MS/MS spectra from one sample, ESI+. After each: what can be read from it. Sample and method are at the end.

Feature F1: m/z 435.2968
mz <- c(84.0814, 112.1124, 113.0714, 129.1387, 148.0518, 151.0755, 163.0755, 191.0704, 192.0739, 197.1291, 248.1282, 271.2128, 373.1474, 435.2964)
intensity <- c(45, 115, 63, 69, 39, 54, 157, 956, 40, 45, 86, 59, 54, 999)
assignment <- c("C5H10N+", "C7H14N+", "C5H9N2O+", "C7H17N2+", "C7H6N3O+", "C9H11O2+", "C10H11O2+", "C11H11O3+", NA, "C10H17N2O2+", "C14H18NO3+ (loss of C9H21N3O)", "C13H27N4O2+ (loss of C10H12O2)", NA, "C23H39N4O4+ (precursor)")
Annotation?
Formula C23H38N4O4 ([M+H]+), rings plus double bonds: 7. No structure assigned. RT 5.0 min. Energy setting: 40.

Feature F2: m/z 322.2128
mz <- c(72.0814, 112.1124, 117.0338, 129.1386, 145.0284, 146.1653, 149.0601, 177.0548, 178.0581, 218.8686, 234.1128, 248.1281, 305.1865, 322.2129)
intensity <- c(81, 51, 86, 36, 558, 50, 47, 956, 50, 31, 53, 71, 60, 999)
assignment <- c("C4H10N+", "C7H14N+", "C8H5O+", NA, "C9H5O2+ (loss of C8H23N3O)", "C7H20N3+ (loss of C10H8O3)", "C9H9O2+ (loss of C8H19N3O)", "C10H9O3+ (loss of C7H19N3)", NA, NA, "C13H16NO3+ (loss of C4H12N2)", "C14H18NO3+ (loss of C3H10N2)", "C17H25N2O3+ (loss of NH3)", "C17H28N3O3+ (precursor)")
What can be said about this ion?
C17H28N3O3+; most likely C17H27N3O3 as [M+H]+. No structure assigned. Likely class: Phenols. Estimated probability 1.00. RT 5.0 min. Energy setting: 40.
Ranked candidates for C17H27N3O3 [M+H]+: COc1cc(C=CC(=O)NCCCCNCCCN)ccc1O 30% | COc1cc(C=CC(=O)NCCCNCCCCN)ccc1O (in silico) 7% | something else 63%

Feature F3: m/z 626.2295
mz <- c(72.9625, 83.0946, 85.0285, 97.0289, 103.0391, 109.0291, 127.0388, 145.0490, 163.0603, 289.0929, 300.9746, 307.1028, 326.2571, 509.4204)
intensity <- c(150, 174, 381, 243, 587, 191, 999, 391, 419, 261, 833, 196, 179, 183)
assignment <- c(NA, NA, "C4H5O2+", "C5H5O2+", "C4H7O3+", "C6H5O2+", "C6H7O3+", "C6H9O4+", "C6H11O5+", "C12H17O8+", NA, "C12H19O9+", NA, NA)
Annotation?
C25H40NO17+; most likely C25H36O17 as [M+NH4]+. No structure assigned. Likely class: Saccharolipids. Estimated probability 0.94. RT 5.0 min. Energy setting: 40.

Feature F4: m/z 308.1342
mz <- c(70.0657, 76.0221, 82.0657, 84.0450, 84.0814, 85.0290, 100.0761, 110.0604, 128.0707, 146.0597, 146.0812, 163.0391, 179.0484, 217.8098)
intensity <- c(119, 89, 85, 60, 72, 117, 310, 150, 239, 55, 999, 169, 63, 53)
assignment <- c("C4H8N+", NA, "C5H8N+", "C4H6NO+", "C5H10N+", "C4H5O2+", "C5H10NO+", "C6H8NO+ (loss of C6H14O7)", "C6H10NO2+ (loss of C6H12O6)", "C9H8NO+ (loss of C3H14O7)", "C6H12NO3+ (loss of C6H10O5)", "C9H7O3+ (loss of C3H15NO5)", NA, NA)
Identity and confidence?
C12H22NO8+; most likely C12H21NO8 as [M+H]+. No structure assigned. Estimated probability 0.93. RT 5.0 min. Energy setting: 40.

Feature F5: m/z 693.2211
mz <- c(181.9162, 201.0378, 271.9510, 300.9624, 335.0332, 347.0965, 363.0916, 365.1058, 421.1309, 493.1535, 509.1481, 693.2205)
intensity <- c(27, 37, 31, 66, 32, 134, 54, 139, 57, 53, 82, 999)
assignment <- c(NA, "C6H10NaO6+", NA, NA, NA, "C12H20NaO10+", "C12H20NaO11+", "C12H22NaO11+", NA, "C18H30NaO14+", "C18H30NaO15+ (loss of C9H12O4)", "C27H42NaO19+ (precursor)")
Annotation?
C27H42NaO19+; most likely C27H42O19 as [M+Na]+. No structure assigned. Estimated probability 0.93. RT 5.0 min. Energy setting: 40.

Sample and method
Organism or sample type: Triticum aestivum
MS platform: Thermo Q Exactive HF-X Orbitrap
Sample metadata: material: grain; strain: Zhengmai 7698; method: positive polarity, C18; extract: 80% methanol; chromatography: Reversed phase; Thermo Hypersil GOLD C18 (100 x 2.1mm, 1.9um); sample source: wheat grains
Data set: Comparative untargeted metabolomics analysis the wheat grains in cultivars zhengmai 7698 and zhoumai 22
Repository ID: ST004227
